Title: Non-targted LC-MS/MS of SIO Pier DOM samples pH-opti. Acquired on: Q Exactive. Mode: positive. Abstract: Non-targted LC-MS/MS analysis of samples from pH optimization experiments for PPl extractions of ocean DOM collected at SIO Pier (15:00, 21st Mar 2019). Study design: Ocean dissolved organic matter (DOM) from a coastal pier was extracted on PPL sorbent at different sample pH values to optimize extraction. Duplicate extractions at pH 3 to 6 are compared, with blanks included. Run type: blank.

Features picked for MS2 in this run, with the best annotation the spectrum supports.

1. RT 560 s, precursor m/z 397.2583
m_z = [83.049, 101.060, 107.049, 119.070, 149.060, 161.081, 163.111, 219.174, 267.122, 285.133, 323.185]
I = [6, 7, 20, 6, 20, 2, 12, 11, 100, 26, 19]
ann = ["C5H7O+", "C5H9O2+", "C7H7O+", "C5H11O3+", "C9H9O2+", "", "C11H15O+", "C15H23O+", "C14H19O5+", "C14H21O6+", "C18H27O5+ loss of C4H10O"]
-> The ion is C22H37O6+. Class: Fatty Acyls. (p = 0.99)

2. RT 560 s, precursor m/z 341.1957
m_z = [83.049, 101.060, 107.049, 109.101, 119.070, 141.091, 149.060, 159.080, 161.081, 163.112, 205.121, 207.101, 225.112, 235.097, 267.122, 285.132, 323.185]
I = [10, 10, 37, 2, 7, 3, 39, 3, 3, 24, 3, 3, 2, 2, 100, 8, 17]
ann = ["C5H7O+", "C5H9O2+", "C7H7O+", "", "C5H11O3+", "", "C9H9O2+", "", "", "C11H15O+", "", "", "", "", "C14H19O5+ loss of C4H10O", "C14H21O6+ loss of C4H8", "C18H27O5+ loss of H2O"]
-> The ion is C18H29O6+. Class: Benzene and substituted derivatives. (p = 1.00)

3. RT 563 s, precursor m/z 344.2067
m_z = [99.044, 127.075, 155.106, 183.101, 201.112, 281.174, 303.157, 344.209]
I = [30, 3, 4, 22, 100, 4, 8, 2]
ann = ["C5H7O2+", "", "C9H15O2+", "C10H15O3+", "C10H17O4+", "", "", "C17H30NO6+ (precursor)"]
-> The ion is C17H30NO6+. (p = 0.95)

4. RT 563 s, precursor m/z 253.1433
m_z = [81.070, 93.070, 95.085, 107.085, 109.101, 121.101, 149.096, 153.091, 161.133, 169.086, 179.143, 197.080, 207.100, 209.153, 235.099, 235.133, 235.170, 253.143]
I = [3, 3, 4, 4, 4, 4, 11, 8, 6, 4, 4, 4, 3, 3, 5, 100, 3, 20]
ann = ["", "", "", "C8H11+", "C8H13+", "C9H13+", "C10H13O+", "C9H13O2+", "C12H17+ loss of C2H4O4", "C9H13O3+ loss of C5H8O", "C12H19O+ loss of C2H2O3", "", "", "", "", "C14H19O3+ loss of H2O", "", "C14H21O4+ (precursor)"]
-> Likely formula C14H20O4 ([M+H]+, ion C14H21O4+). (p = 0.91)

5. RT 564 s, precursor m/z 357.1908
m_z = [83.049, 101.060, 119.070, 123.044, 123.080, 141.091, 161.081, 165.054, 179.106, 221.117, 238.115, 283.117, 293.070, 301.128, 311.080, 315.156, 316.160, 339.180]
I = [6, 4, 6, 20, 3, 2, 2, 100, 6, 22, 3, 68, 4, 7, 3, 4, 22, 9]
ann = ["C5H7O+", "C5H9O2+", "C5H11O3+", "C7H7O2+", "", "", "", "C9H9O3+", "C11H15O2+", "C13H17O3+", "", "C14H19O6+ loss of C4H10O", "", "C14H21O7+ loss of C4H8", "", "", "", "C18H27O6+ loss of H2O"]
-> Best ion formula, uncertain: C18H29O7+. (p = 0.59)

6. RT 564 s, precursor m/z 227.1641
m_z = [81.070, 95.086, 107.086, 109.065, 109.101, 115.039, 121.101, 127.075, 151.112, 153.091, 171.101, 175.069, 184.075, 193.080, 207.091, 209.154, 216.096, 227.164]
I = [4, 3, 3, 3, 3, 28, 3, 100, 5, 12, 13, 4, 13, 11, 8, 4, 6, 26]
ann = ["", "", "", "", "", "C5H7O3+", "", "C7H11O2+", "C10H15O+ loss of C3H8O2", "C9H13O2+ loss of C4H10O", "C9H15O3+ loss of C4H8", "", "", "", "", "", "", "C13H23O3+ (precursor)"]
-> The ion is C13H23O3+. (p = 1.00)

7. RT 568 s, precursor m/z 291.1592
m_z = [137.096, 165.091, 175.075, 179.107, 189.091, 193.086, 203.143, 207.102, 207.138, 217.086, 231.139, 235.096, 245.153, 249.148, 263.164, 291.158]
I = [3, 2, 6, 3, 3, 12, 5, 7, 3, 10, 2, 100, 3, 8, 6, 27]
ann = ["", "", "C11H11O2+", "", "", "C11H13O3+ loss of C6H10O", "C14H19O+ loss of C3H4O3", "C12H15O3+ loss of C5H8O", "", "C13H13O3+ loss of C4H10O", "", "C13H15O4+ loss of C4H8", "", "C15H21O3+ loss of C2H2O", "C16H23O3+ loss of CO", "C17H23O4+ (precursor)"]
-> The ion is C17H23O4+. (p = 0.99)

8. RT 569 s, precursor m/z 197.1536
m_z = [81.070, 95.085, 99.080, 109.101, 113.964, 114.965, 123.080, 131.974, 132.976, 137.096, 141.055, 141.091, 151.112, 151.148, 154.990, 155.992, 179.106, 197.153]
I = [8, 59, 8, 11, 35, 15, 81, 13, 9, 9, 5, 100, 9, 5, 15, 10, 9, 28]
ann = ["C6H9+", "C7H11+", "C6H11O+ loss of C6H10O", "C8H13+ loss of C4H8O2", "", "", "C8H11O+ loss of C4H10O", "", "", "C9H13O+ loss of C3H8O", "", "C8H13O2+ loss of C4H8", "C10H15O+ loss of C2H6O", "C11H19+ loss of CH2O2", "", "", "", "C12H21O2+ (precursor)"]
-> The ion is C12H21O2+. (p = 1.00)

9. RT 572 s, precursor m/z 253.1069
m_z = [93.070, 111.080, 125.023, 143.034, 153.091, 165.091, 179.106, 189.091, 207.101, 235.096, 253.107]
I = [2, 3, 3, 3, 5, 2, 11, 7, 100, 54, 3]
ann = ["", "", "", "", "C9H13O2+", "", "C11H15O2+ loss of C2H2O3", "C12H13O2+ loss of CH2O2 + H2O", "C12H15O3+ loss of CH2O2", "C13H15O4+ loss of H2O", "C13H17O5+ (precursor)"]
-> The ion is C13H17O5+. (p = 1.00)

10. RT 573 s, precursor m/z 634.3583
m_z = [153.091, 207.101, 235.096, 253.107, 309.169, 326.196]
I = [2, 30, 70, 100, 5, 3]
ann = ["", "C12H15O3+", "C13H15O4+", "C13H17O5+", "C17H25O5+", ""]
-> The ion is C34H52NO10+. (p = 0.95)

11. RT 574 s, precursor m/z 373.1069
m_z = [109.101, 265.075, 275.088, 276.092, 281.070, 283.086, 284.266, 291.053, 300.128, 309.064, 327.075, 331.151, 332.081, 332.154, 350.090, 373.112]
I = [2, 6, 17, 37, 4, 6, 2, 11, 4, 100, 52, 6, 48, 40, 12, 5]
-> No confident match or formula.

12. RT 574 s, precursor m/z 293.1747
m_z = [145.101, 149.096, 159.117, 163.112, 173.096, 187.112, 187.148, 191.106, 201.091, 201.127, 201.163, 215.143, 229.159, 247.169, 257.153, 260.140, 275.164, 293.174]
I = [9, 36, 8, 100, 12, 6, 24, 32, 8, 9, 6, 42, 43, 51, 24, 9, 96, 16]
ann = ["C11H13+", "C10H13O+", "C12H15+", "C11H15O+", "C12H13O+", "C13H15O+", "C14H19+", "C12H15O2+", "", "C14H17O+ loss of C3H8O3", "C15H21+ loss of C2H4O4", "C15H19O+ loss of C2H6O3", "C16H21O+ loss of CH2O2 + H2O", "C16H23O2+ loss of CH2O2", "C17H21O2+ loss of 2 H2O", "", "C17H23O3+ loss of H2O", "C17H25O4+ (precursor)"]
-> Likely formula C17H24O4 ([M+H]+, ion C17H25O4+). (p = 0.83)

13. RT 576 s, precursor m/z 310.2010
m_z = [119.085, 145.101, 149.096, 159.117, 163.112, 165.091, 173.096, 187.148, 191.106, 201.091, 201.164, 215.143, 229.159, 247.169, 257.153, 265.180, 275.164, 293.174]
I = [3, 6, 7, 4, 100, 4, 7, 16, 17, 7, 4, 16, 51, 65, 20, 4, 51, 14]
ann = ["", "C11H13+", "C10H13O+", "C12H15+", "C11H15O+", "", "", "C14H19+", "C12H15O2+", "", "C15H21+", "C15H19O+ loss of C2H9NO3", "C16H21O+ loss of CH7NO3", "C16H23O2+ loss of CH5NO2", "C17H21O2+ loss of 2 H2O + NH3", "", "C17H23O3+ loss of H2O + NH3", "C17H25O4+ loss of NH3"]
-> The ion is C17H28NO4+. (p = 1.00)

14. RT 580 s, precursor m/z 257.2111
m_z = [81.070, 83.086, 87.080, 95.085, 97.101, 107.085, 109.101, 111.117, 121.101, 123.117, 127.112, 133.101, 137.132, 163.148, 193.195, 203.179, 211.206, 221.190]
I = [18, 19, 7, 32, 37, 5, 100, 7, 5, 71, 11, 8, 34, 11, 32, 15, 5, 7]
ann = ["C6H9+", "C6H11+", "C5H11O+", "C7H11+", "C7H13+", "C8H11+", "C8H13+", "C8H15+", "C9H13+", "C9H15+", "C8H15O+", "C10H13+", "C10H17+", "C12H19+ loss of C3H10O3", "C14H25+ loss of CH2O2 + H2O", "C15H23+ loss of 3 H2O", "C14H27O+ loss of CH2O2", "C15H25O+ loss of 2 H2O"]
-> Likely formula C15H28O3 ([M+H]+, ion C15H29O3+). (p = 0.93)

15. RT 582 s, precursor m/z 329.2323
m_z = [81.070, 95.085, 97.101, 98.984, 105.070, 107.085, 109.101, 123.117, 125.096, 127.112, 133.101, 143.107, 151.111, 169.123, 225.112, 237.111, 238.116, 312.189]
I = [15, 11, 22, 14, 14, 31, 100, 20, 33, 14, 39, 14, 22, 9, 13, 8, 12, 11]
ann = ["C6H9+", "C7H11+", "C7H13+", "", "C8H9+", "C8H11+", "C8H13+", "C9H15+", "C8H13O+", "C8H15O+", "C10H13+", "C8H15O2+", "C10H15O+", "C10H17O2+", "", "", "", ""]
-> The ion is C18H33O5+. (p = 0.99)

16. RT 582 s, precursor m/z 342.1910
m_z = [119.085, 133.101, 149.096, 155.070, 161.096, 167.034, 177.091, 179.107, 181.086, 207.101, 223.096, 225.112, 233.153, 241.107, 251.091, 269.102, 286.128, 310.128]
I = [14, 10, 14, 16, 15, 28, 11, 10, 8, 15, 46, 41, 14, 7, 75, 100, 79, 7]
ann = ["C9H11+", "C10H13+", "C10H13O+", "C8H11O3+", "C11H13O+", "C8H7O4+", "C11H13O2+", "C11H15O2+", "C10H13O3+", "C12H15O3+", "C12H15O4+", "C12H17O4+", "C15H21O2+", "C12H17O5+", "", "C13H17O6+ loss of C4H11N", "C13H20NO6+ loss of C4H8", ""]
-> The ion is C17H28NO6+. (p = 0.97)

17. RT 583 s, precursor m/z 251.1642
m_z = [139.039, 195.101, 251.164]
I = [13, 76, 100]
ann = ["C7H7O3+", "C11H15O3+ loss of C4H8", "C15H23O3+ (precursor)"]
-> The ion is C15H23O3+. Class: Benzene and substituted derivatives. (p = 1.00)

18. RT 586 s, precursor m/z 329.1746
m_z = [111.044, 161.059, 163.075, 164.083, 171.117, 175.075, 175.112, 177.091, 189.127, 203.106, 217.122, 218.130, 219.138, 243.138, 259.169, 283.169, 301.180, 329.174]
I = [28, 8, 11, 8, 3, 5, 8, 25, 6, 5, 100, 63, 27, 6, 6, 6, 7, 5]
ann = ["C6H7O2+", "C10H9O2+", "C10H11O2+", "", "", "C11H11O2+", "C12H15O+", "C11H13O2+", "C13H17O+", "C13H15O2+", "C14H17O2+", "C14H18O2+•", "C14H19O2+", "C16H19O2+ loss of C4H6O2", "C17H23O2+ loss of C3H2O2", "C19H23O2+ loss of CH2O2", "C19H25O3+ loss of CO", "C20H25O4+ (precursor)"]
-> The ion is C20H25O4+. (p = 1.00)

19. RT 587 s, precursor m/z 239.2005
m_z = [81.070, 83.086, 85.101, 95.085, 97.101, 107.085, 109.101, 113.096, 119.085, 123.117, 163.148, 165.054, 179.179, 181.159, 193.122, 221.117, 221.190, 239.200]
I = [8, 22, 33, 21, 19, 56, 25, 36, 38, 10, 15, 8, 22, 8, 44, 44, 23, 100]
ann = ["C6H9+", "C6H11+", "C6H13+", "C7H11+", "C7H13+", "C8H11+", "C8H13+", "C7H13O+", "C9H11+", "C9H15+", "C12H19+ loss of C3H8O2", "", "C13H23+ loss of C2H4O2", "C12H21O+ loss of C3H6O", "", "", "C15H25O+ loss of H2O", "C15H27O2+ (precursor)"]
-> The ion is C15H27O2+. (p = 0.99)

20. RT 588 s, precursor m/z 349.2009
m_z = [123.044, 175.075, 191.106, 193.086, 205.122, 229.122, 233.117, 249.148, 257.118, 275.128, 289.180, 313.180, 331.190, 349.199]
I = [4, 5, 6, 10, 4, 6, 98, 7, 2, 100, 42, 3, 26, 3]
ann = ["", "C11H11O2+", "C12H15O2+", "C11H13O3+", "", "C15H17O2+", "C14H17O3+", "C15H21O3+", "", "C16H19O4+ loss of C4H10O", "C18H25O3+ loss of C2H4O2", "", "C20H27O4+ loss of H2O", "C20H29O5+ (precursor)"]
-> The ion is C20H29O5+. (p = 1.00)

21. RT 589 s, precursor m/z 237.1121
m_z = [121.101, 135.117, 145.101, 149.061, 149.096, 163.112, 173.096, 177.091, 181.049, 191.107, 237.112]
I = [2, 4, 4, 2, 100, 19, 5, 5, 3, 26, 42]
ann = ["C9H13+", "", "C11H13+ loss of C2H4O4", "", "C10H13O+ loss of C3H4O3", "C11H15O+ loss of C2H2O3", "C12H13O+ loss of CH2O2 + H2O", "", "", "C12H15O2+ loss of CH2O2", "C13H17O4+ (precursor)"]
-> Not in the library, but it fragments like 3-hydroxy-3,5a,9-trimethyl-3a,4,5,9b-tetrahydrobenzo[g][1]benzofuran-2,8-dione (CC1=C2C3OC(=O)C(C)(O)C3CCC2(C)C=CC1=O) offset by -26.0157 = -C2H2. Likely C13H16O4, observed as [M+H]+. Treat the relationship as a lead only.

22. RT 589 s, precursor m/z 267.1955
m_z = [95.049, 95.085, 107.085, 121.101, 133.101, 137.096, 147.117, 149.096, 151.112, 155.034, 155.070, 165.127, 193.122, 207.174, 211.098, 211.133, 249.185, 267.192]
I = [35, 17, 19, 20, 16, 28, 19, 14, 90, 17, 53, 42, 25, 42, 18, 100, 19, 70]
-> No annotation.

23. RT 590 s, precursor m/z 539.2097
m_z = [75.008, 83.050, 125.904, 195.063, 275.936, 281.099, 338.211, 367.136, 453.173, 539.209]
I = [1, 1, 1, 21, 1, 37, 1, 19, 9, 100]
ann = ["", "", "", "C8H12NaO4+", "", "C12H18NaO6+", "", "C16H24NaO8+", "C20H30NaO10+ loss of C4H6O2", "C24H36NaO12+ (precursor)"]
-> The ion is C24H36NaO12+. (p = 1.00)

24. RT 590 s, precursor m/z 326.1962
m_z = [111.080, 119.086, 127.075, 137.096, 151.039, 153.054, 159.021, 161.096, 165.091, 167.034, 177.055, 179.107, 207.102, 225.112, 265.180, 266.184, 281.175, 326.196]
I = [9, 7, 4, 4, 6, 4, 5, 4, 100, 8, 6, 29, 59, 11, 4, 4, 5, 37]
ann = ["C7H11O+", "C9H11+", "", "C9H13O+", "C8H7O3+", "C8H9O3+", "", "", "C10H13O2+", "C8H7O4+", "C10H9O3+", "C11H15O2+", "C12H15O3+", "C12H17O4+", "C16H25O3+ loss of CH3NO2", "", "C16H25O4+ loss of CH3NO", "C17H28NO5+ (precursor)"]
-> The ion is C17H28NO5+. (p = 0.92)

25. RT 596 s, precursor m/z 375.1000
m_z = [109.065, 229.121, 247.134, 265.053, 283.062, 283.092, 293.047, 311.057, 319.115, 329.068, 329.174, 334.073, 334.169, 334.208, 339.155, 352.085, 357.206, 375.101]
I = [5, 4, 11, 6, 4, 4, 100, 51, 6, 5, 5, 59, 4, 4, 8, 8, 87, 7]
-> No annotation.

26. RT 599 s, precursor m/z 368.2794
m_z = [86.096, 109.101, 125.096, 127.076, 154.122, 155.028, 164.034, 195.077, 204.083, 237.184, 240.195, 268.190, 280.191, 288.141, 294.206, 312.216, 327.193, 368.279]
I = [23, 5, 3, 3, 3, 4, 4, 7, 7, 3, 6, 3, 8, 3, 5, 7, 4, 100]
ann = ["C5H12N+", "C8H13+", "C8H13O+", "C7H11O2+", "C9H16NO+", "", "", "", "", "C15H25O2+", "C14H26NO2+", "C15H26NO3+", "C16H26NO3+ loss of C5H12O", "", "C17H28NO3+ loss of C4H10O", "C17H30NO4+ loss of C4H8", "", "C21H38NO4+ (precursor)"]
-> The ion is C21H38NO4+. (p = 0.97)

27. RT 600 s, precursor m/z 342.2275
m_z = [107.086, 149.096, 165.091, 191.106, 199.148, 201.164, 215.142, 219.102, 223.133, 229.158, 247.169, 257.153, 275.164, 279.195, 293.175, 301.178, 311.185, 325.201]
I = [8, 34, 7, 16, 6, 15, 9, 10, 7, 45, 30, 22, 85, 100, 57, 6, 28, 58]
ann = ["C8H11+", "C10H13O+", "C10H13O2+", "", "C15H19+", "C15H21+", "C15H19O+", "", "C13H19O3+", "C16H21O+", "C16H23O2+ loss of C2H9NO3", "C17H21O2+ loss of CH11NO3", "C17H23O3+ loss of CH9NO2", "C17H27O3+ loss of CH5NO2", "C17H25O4+ loss of CH7NO", "", "C17H27O5+ loss of CH5N", "C18H29O5+ loss of NH3"]
-> Likely formula C18H28O5 ([M+NH4]+, ion C18H32NO5+). (p = 0.99)

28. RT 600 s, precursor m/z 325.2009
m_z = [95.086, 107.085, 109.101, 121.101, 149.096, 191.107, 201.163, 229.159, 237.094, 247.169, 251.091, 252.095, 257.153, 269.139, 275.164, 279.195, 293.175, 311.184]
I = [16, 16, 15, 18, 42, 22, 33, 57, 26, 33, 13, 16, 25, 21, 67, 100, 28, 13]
ann = ["C7H11+", "C8H11+", "C8H13+", "C9H13+", "C10H13O+", "C12H15O2+", "C15H21+", "C16H21O+ loss of C2H8O4", "", "C16H23O2+ loss of C2H6O3", "", "", "C17H21O2+ loss of CH8O3", "C14H21O5+ loss of C4H8", "C17H23O3+ loss of CH6O2", "C17H27O3+ loss of CH2O2", "C17H25O4+ loss of CH4O", "C17H27O5+ loss of CH2"]
-> The ion is C18H29O5+. (p = 1.00)

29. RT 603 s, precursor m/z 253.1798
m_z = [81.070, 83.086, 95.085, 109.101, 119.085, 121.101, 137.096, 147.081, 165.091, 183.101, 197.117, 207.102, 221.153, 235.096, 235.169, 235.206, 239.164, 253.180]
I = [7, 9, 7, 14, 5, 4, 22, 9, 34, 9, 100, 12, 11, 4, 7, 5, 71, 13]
ann = ["C6H9+", "C6H11+", "C7H11+", "C8H13+", "C9H11+", "C9H13+", "C9H13O+", "", "C10H13O2+ loss of C5H12O", "C10H15O3+ loss of C5H10", "C11H17O3+ loss of C4H8", "", "C14H21O2+ loss of CH4O", "", "C15H23O2+ loss of H2O", "", "C14H23O3+ loss of CH2", "C15H25O3+ (precursor)"]
-> Likely formula C15H24O3 ([M+H]+, ion C15H25O3+). (p = 0.94)
